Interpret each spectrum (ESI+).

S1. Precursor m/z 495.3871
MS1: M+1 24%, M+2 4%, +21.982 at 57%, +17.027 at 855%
1) (227.201,100) (C14H27O2+)
2) (228.205,15)
3) (475.299,10)
4) (439.106,8)
5) (88.887,7)
6) (354.938,6)
7) (229.205,6)
8) (427.865,5)
9) (389.115,5)
10) (327.076,5)
11) (280.086,5)
12) (414.286,5)
13) (79.082,4)
14) (109.020,4)
15) (92.978,4)
16) (199.056,4)
17) (392.257,4)
18) (462.021,4)
19) (211.176,4)
20) (71.954,4)
21) (102.930,4)
22) (210.005,4)
23) (210.880,4)
24) (231.120,4)
25) (449.541,4)
26) (321.894,4)
27) (171.036,4)
28) (422.062,4)
Assignment: The ion is C26H55O8+. Another ion of the same compound would help confirm this. Estimated probability 0.91. tR 30.7 min. Energy setting: 15.

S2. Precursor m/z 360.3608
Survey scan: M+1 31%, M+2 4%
1) (360.362,100) (precursor)
2) (268.299,52) (C18H38N+ loss of C7H8)
3) (91.055,20) (C7H7+)
4) (269.304,14)
5) (92.057,3)
6) (270.305,1)
Assignment: Cetalkonium, CCCCCCCCCCCCCCCC[N+](C)(C)Cc1ccccc1 or a close isomer (C25H46N, [M]+). Class: Benzene and substituted derivatives. Estimated probability 0.97. tR 31.2 min. Energy setting: 15.
Possible structures for C25H46N [M]+ (probability): Cetalkonium, CCCCCCCCCCCCCCCC[N+](C)(C)Cc1ccccc1 (97%); none of these (3%)

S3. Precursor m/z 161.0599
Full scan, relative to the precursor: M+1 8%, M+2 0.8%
1) (133.065,100) (C9H9O+ loss of CO)
2) (118.042,84)
3) (90.046,62)
4) (89.039,30) (C7H5+ loss of C3H4O2)
5) (79.056,29) (C6H7+ loss of C4H2O2)
6) (103.055,27) (C8H7+ loss of C2H2O2)
7) (77.038,25) (C6H5+ loss of C4H4O2)
8) (115.961,25)
9) (52.068,20)
10) (135.031,17)
11) (137.938,15)
12) (104.861,15)
13) (123.005,14)
14) (59.986,13)
15) (73.985,13)
16) (161.058,13) (precursor)
17) (76.092,13)
18) (135.047,12)
19) (151.878,12)
20) (91.056,11) (C7H7+ loss of C3H2O2)
21) (69.088,11)
22) (83.042,11)
23) (105.072,11)
24) (83.970,11)
25) (116.060,11)
26) (141.024,10)
27) (78.982,10)
28) (118.835,10)
Assignment: The ion is C10H9O2+. Estimated probability 0.98. tR 31.6 min. Energy setting: 15.

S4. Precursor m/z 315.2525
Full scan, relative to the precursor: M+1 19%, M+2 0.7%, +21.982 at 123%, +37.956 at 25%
1) (121.101,100) (C9H13+)
2) (139.112,86) (C9H15O+)
3) (93.069,41) (C7H9+)
4) (81.071,36) (C6H9+)
5) (79.055,28) (C6H7+)
6) (107.087,25)
7) (131.087,20)
8) (69.070,17) (C5H9+)
9) (95.087,16) (C7H11+)
10) (91.055,14) (C7H7+)
11) (94.073,13)
12) (149.095,11) (C10H13O+)
13) (150.101,7)
14) (94.099,7)
15) (97.065,7) (C6H9O+)
16) (156.843,7)
17) (226.206,7)
18) (96.093,7)
19) (198.091,7)
20) (157.072,7)
21) (260.782,7)
22) (105.071,6) (C8H9+)
23) (111.117,6) (C8H15+)
24) (69.035,6)
25) (127.998,6)
26) (122.104,6)
27) (182.907,6)
28) (96.089,6)
Assignment: The ion is C18H35O4+. Class: Fatty Acyls. Estimated probability 0.98. tR 31.7 min. Energy setting: 15.
Possible structures for C18H34O4 [M+H]+ (probability): Dibutyl sebacate, CCCCOC(=O)CCCCCCCCC(=O)OCCCC (24%); none of these (76%)

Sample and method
Mass spectrometer: Waters SYNAPT G2-S
